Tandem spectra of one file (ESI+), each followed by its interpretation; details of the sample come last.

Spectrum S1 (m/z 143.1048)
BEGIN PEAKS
97.066 : 48 <C6H9O+ loss of C2H6O>
97.100 : 208 <C7H13+ loss of CH2O2>
105.069 : 82
107.084 : 988 <C8H11+ loss of 2 H2O>
108.087 : 59
109.046 : 48
112.087 : 63
118.044 : 141
121.051 : 46
122.019 : 55
123.088 : 61
125.094 : 999 <C8H13O+ loss of H2O>
126.100 : 134
127.052 : 55
127.101 : 46
129.018 : 55
139.069 : 52
143.105 : 634 <C8H15O2+ precursor>
END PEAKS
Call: C8H15O2+; most likely C8H14O2 as [M+H]+. No structure assigned. Estimated probability 0.91. Retention 1.3 min.
Structure candidates for C8H14O2 [M+H]+, most likely first: CCCC1CCCC(=O)O1: 21%; 2-hydroxy-2,5,5-trimethylcyclopentan-1-one, CC1(C)CCC(C)(O)C1=O: 4%; gamma-Octanolactone, CCCCC1CCC(=O)O1: 3%; 3,6-Octanedione, CCC(=O)CCC(=O)CC: 3%; not listed: 69%

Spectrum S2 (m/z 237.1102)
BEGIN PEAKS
97.066 : 68 <C6H9O+ loss of C7H8O3>
105.032 : 734 <C7H5O+ loss of C6H12O3>
106.036 : 90
115.074 : 482 <C6H11O2+ loss of C7H6O2>
116.074 : 68
123.043 : 77 <C7H7O2+ loss of C6H10O2>
125.091 : 44
153.088 : 81
163.074 : 999 <C10H11O2+ loss of C3H6O2>
164.079 : 57
204.112 : 57
207.160 : 44
216.076 : 48
219.090 : 52
219.176 : 48
220.138 : 44
221.113 : 46
227.052 : 44
END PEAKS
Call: C13H17O4+; most likely C13H16O4 as [M+H]+. No structure assigned. Likely class: Benzene and substituted derivatives. Estimated probability 0.95. Retention 4.2 min.
Structure candidates for C13H16O4 [M+H]+, most likely first: 3-propanoyloxypropyl benzoate, CCC(=O)OCCCOC(=O)c1ccccc1: 11%; CC(=O)COCC(C)OC(=O)c1ccccc1 (in silico): 5%; not listed: 84%

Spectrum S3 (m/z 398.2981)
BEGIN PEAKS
113.070 : 62 <C5H9N2O+>
114.052 : 26
115.084 : 46 <C5H11N2O+>
121.101 : 33
123.115 : 33
135.117 : 26
159.075 : 499 <C6H11N2O3+>
160.076 : 31
176.101 : 39
205.191 : 114 <C10H25N2O2+ loss of C11H15NO2>
223.205 : 139 <C15H27O+ loss of C6H13N3O3>
337.285 : 49 <C20H37N2O2+ loss of CH3NO2>
356.294 : 37
363.259 : 65 <C21H35N2O3+ loss of H2O + NH3>
381.273 : 999 <C21H37N2O4+ loss of NH3>
382.277 : 289
383.283 : 41
398.293 : 30
END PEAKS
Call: C21H40N3O4+; most likely C21H39N3O4 as [M+H]+. No structure assigned. Likely class: Carboxylic acids and derivatives. Estimated probability 0.91. Retention 5.5 min.

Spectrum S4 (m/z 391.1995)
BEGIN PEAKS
106.076 : 27
117.064 : 24
119.093 : 24
133.098 : 25
152.059 : 49
153.068 : 110
162.143 : 26
175.014 : 47 <C6H8O4P+>
177.092 : 23
215.029 : 24
231.135 : 26
251.045 : 999 <C12H12O4P+ loss of C10H20>
252.049 : 124
280.230 : 25
337.218 : 28
373.147 : 24
377.322 : 24
389.222 : 41
END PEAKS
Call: C22H32O4P+; most likely C22H31O4P as [M+H]+. No structure assigned. Likely class: Organic phosphoric acids and derivatives. Estimated probability 0.92. Retention 7.5 min.
Structure candidates for C22H31O4P [M+H]+, most likely first: Isodecyl diphenyl phosphate, CC(C)CCCCCCCOP(=O)(Oc1ccccc1)Oc1ccccc1: 30%; decyl diphenyl phosphate, CCCCCCCCCCOP(=O)(Oc1ccccc1)Oc1ccccc1: 7%; 3-ethyloctan-3-yl diphenyl phosphate, CCCCCC(CC)(CC)OP(=O)(Oc1ccccc1)Oc1ccccc1: 5%; 3,7-dimethyloctyl diphenyl phosphate, CC(C)CCCC(C)CCOP(=O)(Oc1ccccc1)Oc1ccccc1: 3%; not listed: 55%

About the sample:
Source: Homo sapiens
MS platform: maXis
Preparation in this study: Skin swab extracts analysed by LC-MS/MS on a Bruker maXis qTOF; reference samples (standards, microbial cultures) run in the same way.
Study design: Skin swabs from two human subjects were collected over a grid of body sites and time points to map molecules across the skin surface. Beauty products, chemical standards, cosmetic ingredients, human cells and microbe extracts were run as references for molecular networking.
Material: skin swab
Study: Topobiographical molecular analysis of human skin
